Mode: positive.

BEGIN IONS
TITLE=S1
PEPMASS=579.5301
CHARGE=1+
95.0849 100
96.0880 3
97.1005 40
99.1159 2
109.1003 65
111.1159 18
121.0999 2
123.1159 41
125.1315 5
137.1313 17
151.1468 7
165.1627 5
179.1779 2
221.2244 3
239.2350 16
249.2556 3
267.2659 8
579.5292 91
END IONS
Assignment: Ion formula C37H71O4+; adduct and structure open. Class: Glycerolipids. Eluted at 71.6 min.
Peak assignments: 579.5292 C37H71O4+ (precursor) | 267.2659 C18H35O+ | 239.2350 C16H31O+ | 165.1627 C12H21+ | 151.1468 C11H19+ | 137.1313 C10H17+ | 125.1315 C9H17+ | 123.1159 C9H15+ | 111.1159 C8H15+ | 109.1003 C8H13+ | 97.1005 C7H13+ | 95.0849 C7H11+

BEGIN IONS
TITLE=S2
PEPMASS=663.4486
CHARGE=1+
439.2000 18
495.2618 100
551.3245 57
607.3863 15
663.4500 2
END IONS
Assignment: [M+H]+, C42H63O4P, CC(C)(C)c1ccc(OP(=O)(Oc2ccc(C(C)(C)C)cc2C(C)(C)C)Oc2ccc(C(C)(C)C)cc2C(C)(C)C)c(C(C)(C)C)c1, Tris(2,4-di-tert-butylphenyl)phosphate [level 2]. Compound class: Organic phosphoric acids and derivatives. Eluted at 71.7 min.
Peak assignments: 663.4500 C42H64O4P+ (precursor) | 607.3863 C38H56O4P+ loss of C4H8 | 551.3245 C34H48O4P+ | 495.2618 C30H40O4P+ | 439.2000 C26H32O4P+

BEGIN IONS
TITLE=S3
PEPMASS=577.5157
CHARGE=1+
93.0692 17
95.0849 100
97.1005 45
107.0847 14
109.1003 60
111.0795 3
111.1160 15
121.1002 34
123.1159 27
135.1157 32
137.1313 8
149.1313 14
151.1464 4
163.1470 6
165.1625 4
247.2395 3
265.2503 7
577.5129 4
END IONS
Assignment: Ion formula C37H69O4+; adduct and structure open. Class: Glycerolipids. Eluted at 71.8 min.
Peak assignments: 577.5129 C37H69O4+ (precursor) | 265.2503 C18H33O+ | 163.1470 C12H19+ | 149.1313 C11H17+ | 137.1313 C10H17+ | 135.1157 C10H15+ | 123.1159 C9H15+ | 121.1002 C9H13+ | 111.1160 C8H15+ | 109.1003 C8H13+ | 107.0847 C8H11+ | 97.1005 C7H13+ | 95.0849 C7H11+ | 93.0692 C7H9+

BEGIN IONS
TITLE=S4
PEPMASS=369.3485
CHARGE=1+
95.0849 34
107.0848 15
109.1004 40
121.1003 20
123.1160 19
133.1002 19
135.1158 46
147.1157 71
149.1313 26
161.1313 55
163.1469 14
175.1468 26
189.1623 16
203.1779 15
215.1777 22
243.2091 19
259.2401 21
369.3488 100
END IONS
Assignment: Ion formula C27H45+; adduct and structure open. Class: Steroids and steroid derivatives. Eluted at 72.1 min.
Peak assignments: 369.3488 C27H45+ (precursor) | 259.2401 C19H31+ | 243.2091 C18H27+ | 215.1777 C16H23+ | 203.1779 C15H23+ | 189.1623 C14H21+ | 175.1468 C13H19+ | 163.1469 C12H19+ | 161.1313 C12H17+ | 149.1313 C11H17+ | 147.1157 C11H15+ | 135.1158 C10H15+ | 133.1002 C10H13+ | 123.1160 C9H15+ | 121.1003 C9H13+ | 109.1004 C8H13+ | 107.0848 C8H11+ | 95.0849 C7H11+

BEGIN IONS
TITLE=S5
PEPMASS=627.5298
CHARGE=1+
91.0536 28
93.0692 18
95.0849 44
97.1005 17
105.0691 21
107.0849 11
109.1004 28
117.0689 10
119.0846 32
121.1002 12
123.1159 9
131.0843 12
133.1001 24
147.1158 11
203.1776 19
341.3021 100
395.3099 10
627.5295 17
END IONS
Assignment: Ion C41H71O4+, likely [M+H-H2O]+ of C41H72O5; structure open. Eluted at 72.2 min.
Peak assignments: 627.5295 C41H71O4+ (precursor) | 341.3021 C21H41O3+ | 203.1776 C15H23+ | 147.1158 C11H15+ | 133.1001 C10H13+ | 131.0843 C10H11+ | 123.1159 C9H15+ | 121.1002 C9H13+ | 119.0846 C9H11+ | 117.0689 C9H9+ | 109.1004 C8H13+ | 107.0849 C8H11+ | 105.0691 C8H9+ | 97.1005 C7H13+ | 95.0849 C7H11+ | 93.0692 C7H9+ | 91.0536 C7H7+

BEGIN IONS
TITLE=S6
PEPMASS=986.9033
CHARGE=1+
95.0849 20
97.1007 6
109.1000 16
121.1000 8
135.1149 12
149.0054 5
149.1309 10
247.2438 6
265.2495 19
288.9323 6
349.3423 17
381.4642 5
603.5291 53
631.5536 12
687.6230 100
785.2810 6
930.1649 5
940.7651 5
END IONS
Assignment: Lipid: TG 60:3 (C63H116O6, [M+NH4]+). Eluted at 72.2 min.
Peak assignments: 687.6230 C45H83O4+ | 603.5291 C39H71O4+ | 265.2495 C18H33O+ | 149.1309 C11H17+ | 135.1149 C10H15+ | 121.1000 C9H13+ | 109.1000 C8H13+ | 97.1007 C7H13+ | 95.0849 C7H11+

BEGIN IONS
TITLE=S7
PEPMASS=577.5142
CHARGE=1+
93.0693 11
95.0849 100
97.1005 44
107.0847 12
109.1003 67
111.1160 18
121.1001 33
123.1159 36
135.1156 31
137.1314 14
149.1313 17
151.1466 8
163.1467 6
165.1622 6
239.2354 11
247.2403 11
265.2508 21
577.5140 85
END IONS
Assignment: Ion formula C37H69O4+; adduct and structure open. Eluted at 72.8 min.
Peak assignments: 577.5140 C37H69O4+ (precursor) | 265.2508 C18H33O+ | 247.2403 C18H31+ | 239.2354 C16H31O+ | 165.1622 C12H21+ | 163.1467 C12H19+ | 151.1466 C11H19+ | 149.1313 C11H17+ | 137.1314 C10H17+ | 135.1156 C10H15+ | 123.1159 C9H15+ | 121.1001 C9H13+ | 111.1160 C8H15+ | 109.1003 C8H13+ | 107.0847 C8H11+ | 97.1005 C7H13+ | 95.0849 C7H11+ | 93.0693 C7H9+

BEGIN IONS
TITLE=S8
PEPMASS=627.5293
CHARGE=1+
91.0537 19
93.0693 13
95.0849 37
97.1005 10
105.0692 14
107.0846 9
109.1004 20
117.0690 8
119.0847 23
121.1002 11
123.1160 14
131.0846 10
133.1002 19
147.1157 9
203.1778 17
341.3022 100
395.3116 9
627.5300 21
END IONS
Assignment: Ion C41H71O4+, likely [M+H-H2O]+ of C41H72O5; structure open. Class: Glycerolipids. Eluted at 73.2 min.
Peak assignments: 627.5300 C41H71O4+ (precursor) | 395.3116 C24H43O4+ | 341.3022 C21H41O3+ | 203.1778 C15H23+ | 147.1157 C11H15+ | 133.1002 C10H13+ | 131.0846 C10H11+ | 123.1160 C9H15+ | 121.1002 C9H13+ | 119.0847 C9H11+ | 117.0690 C9H9+ | 109.1004 C8H13+ | 107.0846 C8H11+ | 105.0692 C8H9+ | 97.1005 C7H13+ | 95.0849 C7H11+ | 93.0693 C7H9+ | 91.0537 C7H7+

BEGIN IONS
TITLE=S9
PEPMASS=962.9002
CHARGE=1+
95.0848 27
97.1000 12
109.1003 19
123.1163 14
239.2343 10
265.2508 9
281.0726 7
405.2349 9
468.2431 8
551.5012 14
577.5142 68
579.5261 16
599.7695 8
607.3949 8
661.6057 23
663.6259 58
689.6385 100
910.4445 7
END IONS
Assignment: Level 3: TG 58:1 | C61H116O6 | [M+NH4]+. Eluted at 73.9 min.
Peak assignments: 689.6385 C45H85O4+ | 663.6259 C43H83O4+ | 661.6057 C43H81O4+ | 577.5142 C37H69O4+ | 551.5012 C35H67O4+ | 265.2508 C18H33O+ | 239.2343 C16H31O+ | 123.1163 C9H15+ | 109.1003 C8H13+ | 97.1000 C7H13+ | 95.0848 C7H11+

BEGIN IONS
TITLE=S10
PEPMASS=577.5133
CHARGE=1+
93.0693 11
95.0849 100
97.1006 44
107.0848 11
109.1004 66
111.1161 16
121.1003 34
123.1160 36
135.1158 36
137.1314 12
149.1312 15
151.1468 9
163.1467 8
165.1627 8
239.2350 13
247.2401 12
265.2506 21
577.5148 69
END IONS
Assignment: Ion formula C37H69O4+; adduct and structure open. Eluted at 74.0 min.
Peak assignments: 577.5148 C37H69O4+ (precursor) | 265.2506 C18H33O+ | 247.2401 C18H31+ | 239.2350 C16H31O+ | 165.1627 C12H21+ | 163.1467 C12H19+ | 151.1468 C11H19+ | 149.1312 C11H17+ | 137.1314 C10H17+ | 135.1158 C10H15+ | 123.1160 C9H15+ | 121.1003 C9H13+ | 111.1161 C8H15+ | 109.1004 C8H13+ | 107.0848 C8H11+ | 97.1006 C7H13+ | 95.0849 C7H11+ | 93.0693 C7H9+

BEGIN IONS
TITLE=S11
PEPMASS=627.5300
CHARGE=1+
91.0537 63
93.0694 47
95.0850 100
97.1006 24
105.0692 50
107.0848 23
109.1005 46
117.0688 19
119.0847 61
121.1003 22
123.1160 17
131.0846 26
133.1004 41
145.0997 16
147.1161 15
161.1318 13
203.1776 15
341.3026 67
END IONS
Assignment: Ion C41H71O4+, likely [M+H-H2O]+ of C41H72O5; structure open. Class: Glycerolipids. Eluted at 74.3 min.
Peak assignments: 341.3026 C21H41O3+ | 203.1776 C15H23+ | 161.1318 C12H17+ | 147.1161 C11H15+ | 145.0997 C11H13+ | 133.1004 C10H13+ | 131.0846 C10H11+ | 123.1160 C9H15+ | 121.1003 C9H13+ | 119.0847 C9H11+ | 117.0688 C9H9+ | 109.1005 C8H13+ | 107.0848 C8H11+ | 105.0692 C8H9+ | 97.1006 C7H13+ | 95.0850 C7H11+ | 93.0694 C7H9+ | 91.0537 C7H7+

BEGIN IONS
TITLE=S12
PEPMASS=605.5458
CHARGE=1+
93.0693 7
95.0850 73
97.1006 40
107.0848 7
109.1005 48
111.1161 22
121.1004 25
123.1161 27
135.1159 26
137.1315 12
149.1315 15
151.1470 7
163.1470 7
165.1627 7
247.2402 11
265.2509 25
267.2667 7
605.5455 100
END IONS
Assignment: Ion C39H73O4+, likely [M+H-H2O]+ of C39H74O5; structure open. Class: Glycerolipids. Eluted at 74.3 min.
Peak assignments: 605.5455 C39H73O4+ (precursor) | 267.2667 C18H35O+ | 265.2509 C18H33O+ | 247.2402 C18H31+ | 165.1627 C12H21+ | 163.1470 C12H19+ | 151.1470 C11H19+ | 149.1315 C11H17+ | 137.1315 C10H17+ | 135.1159 C10H15+ | 123.1161 C9H15+ | 121.1004 C9H13+ | 111.1161 C8H15+ | 109.1005 C8H13+ | 107.0848 C8H11+ | 97.1006 C7H13+ | 95.0850 C7H11+ | 93.0693 C7H9+

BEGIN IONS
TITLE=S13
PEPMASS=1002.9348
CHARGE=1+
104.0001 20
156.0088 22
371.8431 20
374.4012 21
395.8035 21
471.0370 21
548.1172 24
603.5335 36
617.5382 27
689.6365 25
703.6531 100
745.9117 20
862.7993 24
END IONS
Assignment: [M+NH4]+ of TG 61:2, C64H120O6 (rule-based lipid annotation). Eluted at 74.4 min.
Peak assignments: 703.6531 C46H87O4+ | 689.6365 C45H85O4+

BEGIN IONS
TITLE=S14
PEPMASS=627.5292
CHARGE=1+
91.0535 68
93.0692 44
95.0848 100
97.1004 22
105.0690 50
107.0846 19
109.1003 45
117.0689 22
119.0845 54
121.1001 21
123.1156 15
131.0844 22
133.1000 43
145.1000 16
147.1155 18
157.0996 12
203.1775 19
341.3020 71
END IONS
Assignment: Ion C41H71O4+, likely [M+H-H2O]+ of C41H72O5; structure open. Class: Glycerolipids. Eluted at 76.5 min.
Peak assignments: 341.3020 C21H41O3+ | 203.1775 C15H23+ | 157.0996 C12H13+ | 147.1155 C11H15+ | 145.1000 C11H13+ | 133.1000 C10H13+ | 131.0844 C10H11+ | 123.1156 C9H15+ | 121.1001 C9H13+ | 119.0845 C9H11+ | 117.0689 C9H9+ | 109.1003 C8H13+ | 107.0846 C8H11+ | 105.0690 C8H9+ | 97.1004 C7H13+ | 95.0848 C7H11+ | 93.0692 C7H9+ | 91.0535 C7H7+

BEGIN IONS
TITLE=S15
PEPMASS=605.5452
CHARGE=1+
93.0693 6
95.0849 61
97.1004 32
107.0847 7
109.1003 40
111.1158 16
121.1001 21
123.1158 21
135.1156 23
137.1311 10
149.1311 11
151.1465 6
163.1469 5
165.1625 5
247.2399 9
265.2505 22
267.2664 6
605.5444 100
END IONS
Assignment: Ion C39H73O4+, likely [M+H-H2O]+ of C39H74O5; structure open. Eluted at 76.6 min.
Peak assignments: 605.5444 C39H73O4+ (precursor) | 267.2664 C18H35O+ | 265.2505 C18H33O+ | 247.2399 C18H31+ | 165.1625 C12H21+ | 163.1469 C12H19+ | 151.1465 C11H19+ | 149.1311 C11H17+ | 137.1311 C10H17+ | 135.1156 C10H15+ | 123.1158 C9H15+ | 121.1001 C9H13+ | 111.1158 C8H15+ | 109.1003 C8H13+ | 107.0847 C8H11+ | 97.1004 C7H13+ | 95.0849 C7H11+ | 93.0693 C7H9+

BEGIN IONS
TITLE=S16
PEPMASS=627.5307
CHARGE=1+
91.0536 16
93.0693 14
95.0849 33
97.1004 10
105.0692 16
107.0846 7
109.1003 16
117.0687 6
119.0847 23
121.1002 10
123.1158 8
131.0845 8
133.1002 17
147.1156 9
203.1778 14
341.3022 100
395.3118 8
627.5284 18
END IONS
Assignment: Ion C41H71O4+, likely [M+H-H2O]+ of C41H72O5; structure open. Class: Glycerolipids. Eluted at 77.6 min.
Peak assignments: 627.5284 C41H71O4+ (precursor) | 395.3118 C24H43O4+ | 341.3022 C21H41O3+ | 203.1778 C15H23+ | 147.1156 C11H15+ | 133.1002 C10H13+ | 131.0845 C10H11+ | 123.1158 C9H15+ | 121.1002 C9H13+ | 119.0847 C9H11+ | 117.0687 C9H9+ | 109.1003 C8H13+ | 107.0846 C8H11+ | 105.0692 C8H9+ | 97.1004 C7H13+ | 95.0849 C7H11+ | 93.0693 C7H9+ | 91.0536 C7H7+

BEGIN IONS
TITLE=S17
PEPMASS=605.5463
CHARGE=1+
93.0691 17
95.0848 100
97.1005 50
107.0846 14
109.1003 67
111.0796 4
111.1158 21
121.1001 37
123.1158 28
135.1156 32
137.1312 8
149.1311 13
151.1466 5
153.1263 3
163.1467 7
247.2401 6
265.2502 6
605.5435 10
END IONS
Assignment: Ion formula C39H73O4+; adduct and structure open. Class: Glycerolipids. Eluted at 77.6 min.
Peak assignments: 605.5435 C39H73O4+ (precursor) | 265.2502 C18H33O+ | 247.2401 C18H31+ | 163.1467 C12H19+ | 151.1466 C11H19+ | 149.1311 C11H17+ | 137.1312 C10H17+ | 135.1156 C10H15+ | 123.1158 C9H15+ | 121.1001 C9H13+ | 111.1158 C8H15+ | 109.1003 C8H13+ | 107.0846 C8H11+ | 97.1005 C7H13+ | 95.0848 C7H11+ | 93.0691 C7H9+

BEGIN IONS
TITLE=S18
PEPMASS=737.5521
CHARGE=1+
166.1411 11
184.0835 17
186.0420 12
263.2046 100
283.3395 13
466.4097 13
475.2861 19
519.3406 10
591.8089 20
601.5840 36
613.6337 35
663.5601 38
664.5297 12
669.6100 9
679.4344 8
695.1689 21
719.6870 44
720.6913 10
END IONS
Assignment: No confident match or formula. Eluted at 77.9 min.

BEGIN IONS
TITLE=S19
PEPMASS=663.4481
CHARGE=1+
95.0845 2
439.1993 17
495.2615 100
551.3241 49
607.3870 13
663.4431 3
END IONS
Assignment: Level 2: Tris(2,4-di-tert-butylphenyl)phosphate | C42H63O4P | [M+H]+ | c1c(C(C)(C)C)ccc(OP(=O)(Oc2ccc(C(C)(C)C)cc2C(C)(C)C)Oc2ccc(C(C)(C)C)cc2C(C)(C)C)c1C(C)(C)C. Eluted at 78.4 min.
Peak assignments: 663.4431 C42H64O4P+ (precursor) | 607.3870 C38H56O4P+ loss of C4H8 | 551.3241 C34H48O4P+ | 495.2615 C30H40O4P+ | 439.1993 C26H32O4P+

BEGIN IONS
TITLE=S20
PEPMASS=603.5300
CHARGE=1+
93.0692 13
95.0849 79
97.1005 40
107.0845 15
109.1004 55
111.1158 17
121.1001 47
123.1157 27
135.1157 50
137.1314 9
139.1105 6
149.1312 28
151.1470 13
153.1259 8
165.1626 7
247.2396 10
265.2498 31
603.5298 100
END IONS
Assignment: Ion formula C39H71O4+; adduct and structure open. Class: Glycerolipids. Eluted at 78.5 min.
Peak assignments: 603.5298 C39H71O4+ (precursor) | 265.2498 C18H33O+ | 247.2396 C18H31+ | 165.1626 C12H21+ | 153.1259 C10H17O+ | 151.1470 C11H19+ | 149.1312 C11H17+ | 139.1105 C9H15O+ | 137.1314 C10H17+ | 135.1157 C10H15+ | 123.1157 C9H15+ | 121.1001 C9H13+ | 111.1158 C8H15+ | 109.1004 C8H13+ | 107.0845 C8H11+ | 97.1005 C7H13+ | 95.0849 C7H11+ | 93.0692 C7H9+

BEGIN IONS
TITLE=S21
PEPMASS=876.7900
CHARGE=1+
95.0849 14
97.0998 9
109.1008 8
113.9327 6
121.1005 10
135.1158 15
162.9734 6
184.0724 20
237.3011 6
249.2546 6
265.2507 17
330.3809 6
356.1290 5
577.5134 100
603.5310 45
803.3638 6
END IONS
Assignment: Lipid: TG 52:2 (C55H102O6, [M+NH4]+). Eluted at 78.6 min.
Peak assignments: 603.5310 C39H71O4+ | 577.5134 C37H69O4+ | 265.2507 C18H33O+ | 135.1158 C10H15+ | 121.1005 C9H13+ | 109.1008 C8H13+ | 97.0998 C7H13+ | 95.0849 C7H11+

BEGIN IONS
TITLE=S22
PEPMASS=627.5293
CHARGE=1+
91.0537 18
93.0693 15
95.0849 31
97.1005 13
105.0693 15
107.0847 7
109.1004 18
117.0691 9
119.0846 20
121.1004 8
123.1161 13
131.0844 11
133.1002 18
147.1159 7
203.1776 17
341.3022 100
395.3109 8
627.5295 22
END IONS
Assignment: Ion C41H71O4+, likely [M+H-H2O]+ of C41H72O5; structure open. Class: Glycerolipids. Eluted at 78.6 min.
Peak assignments: 627.5295 C41H71O4+ (precursor) | 341.3022 C21H41O3+ | 203.1776 C15H23+ | 147.1159 C11H15+ | 133.1002 C10H13+ | 131.0844 C10H11+ | 123.1161 C9H15+ | 121.1004 C9H13+ | 119.0846 C9H11+ | 117.0691 C9H9+ | 109.1004 C8H13+ | 107.0847 C8H11+ | 105.0693 C8H9+ | 97.1005 C7H13+ | 95.0849 C7H11+ | 93.0693 C7H9+ | 91.0537 C7H7+

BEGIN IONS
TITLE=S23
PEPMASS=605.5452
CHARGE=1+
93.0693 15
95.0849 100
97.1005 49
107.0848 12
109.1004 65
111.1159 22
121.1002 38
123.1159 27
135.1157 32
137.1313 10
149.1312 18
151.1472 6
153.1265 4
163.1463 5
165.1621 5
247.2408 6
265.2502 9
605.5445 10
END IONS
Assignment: Ion C39H73O4+, likely [M+H-H2O]+ of C39H74O5; structure open. Eluted at 78.7 min.
Peak assignments: 605.5445 C39H73O4+ (precursor) | 265.2502 C18H33O+ | 247.2408 C18H31+ | 165.1621 C12H21+ | 163.1463 C12H19+ | 151.1472 C11H19+ | 149.1312 C11H17+ | 137.1313 C10H17+ | 135.1157 C10H15+ | 123.1159 C9H15+ | 121.1002 C9H13+ | 111.1159 C8H15+ | 109.1004 C8H13+ | 107.0848 C8H11+ | 97.1005 C7H13+ | 95.0849 C7H11+ | 93.0693 C7H9+

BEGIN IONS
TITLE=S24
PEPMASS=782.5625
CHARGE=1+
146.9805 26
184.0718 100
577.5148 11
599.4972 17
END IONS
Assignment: Ion formula C42H82NNaO8P+; adduct and structure open. Class: Glycerophospholipids. Eluted at 78.9 min.
Peak assignments: 577.5148 C37H69O4+ | 146.9805 C2H5NaO4P+

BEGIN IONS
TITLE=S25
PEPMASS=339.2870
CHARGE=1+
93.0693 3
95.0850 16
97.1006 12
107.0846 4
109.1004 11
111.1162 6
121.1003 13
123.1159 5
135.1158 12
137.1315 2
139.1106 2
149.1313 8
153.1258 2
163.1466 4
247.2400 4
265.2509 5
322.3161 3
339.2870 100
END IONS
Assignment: Ion formula C21H39O3+; adduct and structure open. Eluted at 78.9 min.
Peak assignments: 339.2870 C21H39O3+ (precursor) | 265.2509 C18H33O+ loss of C3H6O2 | 247.2400 C18H31+ loss of C3H8O3 | 163.1466 C12H19+ | 153.1258 C10H17O+ | 149.1313 C11H17+ | 139.1106 C9H15O+ | 137.1315 C10H17+ | 135.1158 C10H15+ | 123.1159 C9H15+ | 121.1003 C9H13+ | 111.1162 C8H15+ | 109.1004 C8H13+ | 107.0846 C8H11+ | 97.1006 C7H13+ | 95.0850 C7H11+ | 93.0693 C7H9+

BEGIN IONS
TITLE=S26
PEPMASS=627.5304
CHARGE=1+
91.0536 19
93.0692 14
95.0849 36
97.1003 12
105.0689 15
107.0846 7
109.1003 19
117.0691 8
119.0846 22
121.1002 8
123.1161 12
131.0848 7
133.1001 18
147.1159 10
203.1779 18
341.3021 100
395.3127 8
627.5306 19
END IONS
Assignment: Ion C41H71O4+, likely [M+H-H2O]+ of C41H72O5; structure open. Class: Glycerolipids. Eluted at 79.7 min.
Peak assignments: 627.5306 C41H71O4+ (precursor) | 395.3127 C24H43O4+ | 341.3021 C21H41O3+ | 203.1779 C15H23+ | 147.1159 C11H15+ | 133.1001 C10H13+ | 131.0848 C10H11+ | 123.1161 C9H15+ | 121.1002 C9H13+ | 119.0846 C9H11+ | 117.0691 C9H9+ | 109.1003 C8H13+ | 107.0846 C8H11+ | 105.0689 C8H9+ | 97.1003 C7H13+ | 95.0849 C7H11+ | 93.0692 C7H9+ | 91.0536 C7H7+

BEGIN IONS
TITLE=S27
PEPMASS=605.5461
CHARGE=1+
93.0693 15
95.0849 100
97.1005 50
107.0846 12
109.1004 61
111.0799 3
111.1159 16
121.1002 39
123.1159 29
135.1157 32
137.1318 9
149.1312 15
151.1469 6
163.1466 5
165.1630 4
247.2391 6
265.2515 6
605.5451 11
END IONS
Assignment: Ion formula C39H73O4+; adduct and structure open. Class: Glycerolipids. Eluted at 79.7 min.
Peak assignments: 605.5451 C39H73O4+ (precursor) | 265.2515 C18H33O+ | 163.1466 C12H19+ | 151.1469 C11H19+ | 149.1312 C11H17+ | 137.1318 C10H17+ | 135.1157 C10H15+ | 123.1159 C9H15+ | 121.1002 C9H13+ | 111.1159 C8H15+ | 109.1004 C8H13+ | 107.0846 C8H11+ | 97.1005 C7H13+ | 95.0849 C7H11+ | 93.0693 C7H9+

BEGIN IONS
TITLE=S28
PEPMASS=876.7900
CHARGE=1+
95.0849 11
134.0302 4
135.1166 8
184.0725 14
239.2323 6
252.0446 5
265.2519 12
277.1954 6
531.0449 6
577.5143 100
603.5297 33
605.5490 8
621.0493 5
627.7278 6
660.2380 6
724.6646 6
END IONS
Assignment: Level 3: TG 52:2 | C55H102O6 | [M+NH4]+. Eluted at 79.8 min.
Peak assignments: 603.5297 C39H71O4+ | 577.5143 C37H69O4+ | 135.1166 C10H15+ | 95.0849 C7H11+

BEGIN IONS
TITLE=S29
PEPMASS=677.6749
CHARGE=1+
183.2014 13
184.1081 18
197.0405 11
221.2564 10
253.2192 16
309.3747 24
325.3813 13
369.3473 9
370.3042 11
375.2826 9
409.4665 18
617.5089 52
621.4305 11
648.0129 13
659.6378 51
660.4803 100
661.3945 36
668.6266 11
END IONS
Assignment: Unknown. Eluted at 80.1 min.

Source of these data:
Species: Homo sapiens
Mass spectrometer: LTQ Orbitrap Velos
Preparation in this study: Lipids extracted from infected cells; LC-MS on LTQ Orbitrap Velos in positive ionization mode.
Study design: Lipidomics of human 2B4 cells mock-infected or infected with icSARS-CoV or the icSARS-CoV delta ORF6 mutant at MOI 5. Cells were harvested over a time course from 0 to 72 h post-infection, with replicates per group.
Sample metadata: treatment: icSARS-CoV delta ORF6 mutant infection; time: 0 h post-infection; strain: 2B4; dose: MOI 5; method: lipidomics, positive ionization, LTQ Orbitrap Velos; material: cells
Dataset: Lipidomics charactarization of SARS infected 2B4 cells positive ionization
